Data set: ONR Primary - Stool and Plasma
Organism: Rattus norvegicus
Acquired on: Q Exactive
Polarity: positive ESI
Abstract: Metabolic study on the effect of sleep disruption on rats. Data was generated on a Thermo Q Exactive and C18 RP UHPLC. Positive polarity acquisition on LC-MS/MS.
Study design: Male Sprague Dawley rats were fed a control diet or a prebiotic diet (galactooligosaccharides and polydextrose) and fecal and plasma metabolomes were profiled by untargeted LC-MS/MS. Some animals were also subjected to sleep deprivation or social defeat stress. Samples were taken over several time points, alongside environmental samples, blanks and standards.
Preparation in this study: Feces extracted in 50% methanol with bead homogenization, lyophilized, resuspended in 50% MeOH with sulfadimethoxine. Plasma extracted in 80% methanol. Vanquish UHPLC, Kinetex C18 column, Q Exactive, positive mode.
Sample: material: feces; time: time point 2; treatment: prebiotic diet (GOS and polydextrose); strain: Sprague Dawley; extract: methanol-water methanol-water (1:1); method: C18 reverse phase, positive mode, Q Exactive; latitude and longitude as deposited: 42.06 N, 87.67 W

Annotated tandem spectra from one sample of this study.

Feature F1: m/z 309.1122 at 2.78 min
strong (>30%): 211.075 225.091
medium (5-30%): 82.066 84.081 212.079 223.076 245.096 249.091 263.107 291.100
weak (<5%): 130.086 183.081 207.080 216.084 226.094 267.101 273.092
Fragments: 225.091 C15H13O2+, 211.075 C14H11O2+. Level 4: C19H17O4+.

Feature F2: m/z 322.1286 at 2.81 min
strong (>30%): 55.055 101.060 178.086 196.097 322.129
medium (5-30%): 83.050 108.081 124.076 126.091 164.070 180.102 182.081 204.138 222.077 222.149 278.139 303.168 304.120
Composition C16H20NO6+; not identified further. (p = 0.98)

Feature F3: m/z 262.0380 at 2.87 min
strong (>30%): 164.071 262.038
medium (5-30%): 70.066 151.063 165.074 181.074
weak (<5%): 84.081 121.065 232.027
Peaks explained: 232.027 C8H10NO5S+, 164.071 C9H10NO2+, 70.066 C4H8N+. Best formula C9H11NO6S as [M+H]+; not identified further.

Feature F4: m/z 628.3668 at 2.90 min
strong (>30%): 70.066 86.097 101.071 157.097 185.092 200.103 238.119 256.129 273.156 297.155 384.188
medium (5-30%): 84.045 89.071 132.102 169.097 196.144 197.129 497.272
Fragment formulas: 185.092 C8H13N2O3+, 70.066 C4H8N+. Ion C28H50N7O9+, likely [M+H]+ of C28H49N7O9; structure open. Class: Polypeptides. (p = 0.96)

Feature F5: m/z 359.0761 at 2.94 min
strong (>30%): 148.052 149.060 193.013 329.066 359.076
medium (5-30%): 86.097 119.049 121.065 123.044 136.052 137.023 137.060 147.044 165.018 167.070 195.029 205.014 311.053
Assigned ions: 329.066 C17H13O7+, 193.013 C9H5O5+, 149.060 C9H9O2+. Ion C18H15O8+, likely [M+H]+ of C18H14O8; structure open. Class: Coumarinolignans. (p = 0.99).
Chance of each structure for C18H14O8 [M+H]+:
- O=c1ccc2cc3c(c(O)c2o1)OC(CO)C(c1ccc(O)c(O)c1)O3 (in silico) 0.06
- O=c1ccc2cc(O)c3c(c2o1)OC(CO)C(c1ccc(O)c(O)c1)O3 (in silico) 0.06
- not listed 0.88

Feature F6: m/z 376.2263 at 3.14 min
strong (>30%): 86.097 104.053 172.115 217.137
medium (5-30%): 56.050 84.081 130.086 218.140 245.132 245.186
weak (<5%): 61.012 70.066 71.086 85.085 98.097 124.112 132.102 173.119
Fragment formulas: 245.132 C11H21N2O2S+, 217.137 C10H21N2OS+, 172.115 C9H18NS+, 104.053 C4H10NS+, 86.097 C5H12N+, 84.081 C5H10N+. Ion C17H34N3O4S+, likely [M+H]+ of C17H33N3O4S; structure open. Class: Carboxylic acids and derivatives. (p = 0.97)

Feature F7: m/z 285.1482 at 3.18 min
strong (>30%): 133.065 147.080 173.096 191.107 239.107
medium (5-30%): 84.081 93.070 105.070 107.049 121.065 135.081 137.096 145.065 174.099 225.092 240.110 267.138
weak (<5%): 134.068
Fragment formulas: 147.080 C10H11O+, 133.065 C9H9O+. Composition C18H21O3+; not identified further. (p = 1.00)

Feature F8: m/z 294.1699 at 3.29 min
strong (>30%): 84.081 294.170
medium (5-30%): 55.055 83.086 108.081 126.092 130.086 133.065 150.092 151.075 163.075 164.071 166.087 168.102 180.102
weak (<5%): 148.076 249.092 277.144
Fragment formulas: 168.102 C9H14NO2+, 84.081 C5H10N+. Composition C16H24NO4+; not identified further. (p = 0.99)

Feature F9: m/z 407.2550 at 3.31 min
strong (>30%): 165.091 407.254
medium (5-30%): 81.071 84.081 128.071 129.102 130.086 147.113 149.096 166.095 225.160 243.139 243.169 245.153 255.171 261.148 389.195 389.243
Assigned ions: 261.148 C16H21O3+, 165.091 C10H13O2+, 129.102 C6H13N2O+. Ion C22H35N2O5+, likely [M+H]+ of C22H34N2O5; structure open. (p = 0.97).
Chance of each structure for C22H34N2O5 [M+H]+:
- Cc1c(C)c2c(c(C)c1O)CCC(C)(CCC(=O)NC(CCCCN)C(=O)O)O2 (in silico) 0.17
- Cc1c(C)c2c(c(C)c1O)CCC(C)(CCC(=O)NCCCCC(N)C(=O)O)O2 (in silico) 0.05
- not listed 0.78

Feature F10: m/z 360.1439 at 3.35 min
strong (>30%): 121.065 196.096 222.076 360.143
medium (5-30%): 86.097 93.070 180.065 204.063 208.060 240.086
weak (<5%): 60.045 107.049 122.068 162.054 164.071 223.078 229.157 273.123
Fragment formulas: 222.076 C11H12NO4+, 121.065 C8H9O+. Tentative composition C19H22NO6+. (p = 0.59)

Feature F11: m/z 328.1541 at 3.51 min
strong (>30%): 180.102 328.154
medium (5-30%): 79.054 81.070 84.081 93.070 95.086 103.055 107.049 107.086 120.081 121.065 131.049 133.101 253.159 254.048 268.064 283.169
Assigned ions: 253.159 C18H21O+, 180.102 C10H14NO2+, 131.049 C9H7O+, 120.081 C8H10N+, 107.049 C7H7O+, 103.055 C8H7+. Composition C19H22NO4+; not identified further. (p = 0.94).
Chance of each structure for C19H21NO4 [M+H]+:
- COc1cc(C=CCNC(Cc2ccccc2)C(=O)O)ccc1O 0.07
- COC(=O)C(Cc1ccccc1)NC(=O)CCc1ccc(O)cc1 0.04
- not listed 0.89

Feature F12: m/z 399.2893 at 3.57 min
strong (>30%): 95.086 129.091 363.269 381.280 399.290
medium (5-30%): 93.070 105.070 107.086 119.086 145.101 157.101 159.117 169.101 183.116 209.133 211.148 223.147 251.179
Main product ions: 381.280 C26H37O2+, 363.269 C26H35O+, 159.117 C12H15+, 157.101 C12H13+, 129.091 C7H13O2+, 95.086 C7H11+. Composition C26H39O3+; not identified further. Class: Steroids and steroid derivatives. (p = 0.99)

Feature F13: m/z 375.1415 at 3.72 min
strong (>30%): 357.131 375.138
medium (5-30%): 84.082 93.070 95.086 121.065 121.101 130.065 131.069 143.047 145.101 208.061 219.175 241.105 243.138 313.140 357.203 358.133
Ion C18H24NaO7+, likely [M+Na]+ of C18H24O7; structure open. (p = 0.94)

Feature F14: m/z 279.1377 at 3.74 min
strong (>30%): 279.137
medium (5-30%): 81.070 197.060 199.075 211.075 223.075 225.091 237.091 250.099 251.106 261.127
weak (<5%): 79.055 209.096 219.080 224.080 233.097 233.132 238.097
Assigned ions: 261.127 C19H17O+, 237.091 C16H13O2+, 223.075 C15H11O2+, 211.075 C14H11O2+. Composition C19H19O2+; not identified further. (p = 1.00).
Chance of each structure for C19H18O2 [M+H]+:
- Oc1ccc2cc1-c1cc(ccc1O)CCC=CC=CC2 0.10
- not listed 0.90

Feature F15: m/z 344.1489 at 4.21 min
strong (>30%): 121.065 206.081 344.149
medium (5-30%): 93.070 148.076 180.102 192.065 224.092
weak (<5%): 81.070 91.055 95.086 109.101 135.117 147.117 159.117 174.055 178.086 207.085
Peaks explained: 224.092 C11H14NO4+, 206.081 C11H12NO3+, 192.065 C10H10NO3+, 180.102 C10H14NO2+, 121.065 C8H9O+, 93.070 C7H9+. Composition C19H22NO5+; not identified further. (p = 0.91)

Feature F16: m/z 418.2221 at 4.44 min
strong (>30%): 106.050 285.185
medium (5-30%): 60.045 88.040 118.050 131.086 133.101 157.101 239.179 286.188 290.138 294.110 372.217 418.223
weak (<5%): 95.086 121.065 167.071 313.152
Fragments: 285.185 C19H25O2+, 131.086 C10H11+, 106.050 C3H8NO3+. Composition C23H32NO6+; not identified further. Class: Prenol lipids. (p = 0.98)

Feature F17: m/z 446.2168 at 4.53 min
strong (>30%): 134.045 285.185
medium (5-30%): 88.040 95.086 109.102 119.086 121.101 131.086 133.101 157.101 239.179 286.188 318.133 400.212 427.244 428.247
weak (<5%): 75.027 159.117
Fragments: 285.185 C19H25O2+, 134.045 C4H8NO4+, 133.101 C10H13+, 131.086 C10H11+. Ion C24H32NO7+, likely [M+H]+ of C24H31NO7; structure open. (p = 0.91)

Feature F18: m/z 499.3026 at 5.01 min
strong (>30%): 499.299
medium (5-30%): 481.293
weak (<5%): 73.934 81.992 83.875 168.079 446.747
No annotation.

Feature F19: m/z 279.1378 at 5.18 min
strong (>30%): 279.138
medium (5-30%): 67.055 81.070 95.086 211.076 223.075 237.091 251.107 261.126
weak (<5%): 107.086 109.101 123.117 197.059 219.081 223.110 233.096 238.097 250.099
Peaks explained: 251.107 C17H15O2+, 237.091 C16H13O2+, 223.075 C15H11O2+. Composition C19H19O2+; not identified further. (p = 1.00).
Chance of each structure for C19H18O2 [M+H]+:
- Oc1ccc2cc1-c1cc(ccc1O)CCC=CC=CC2 0.10
- not listed 0.90

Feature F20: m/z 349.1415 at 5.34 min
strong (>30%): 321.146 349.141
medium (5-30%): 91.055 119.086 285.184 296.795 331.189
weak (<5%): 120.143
Composition C20H22NaO4+; not identified further. This ion alone may not settle the call. (p = 0.92)
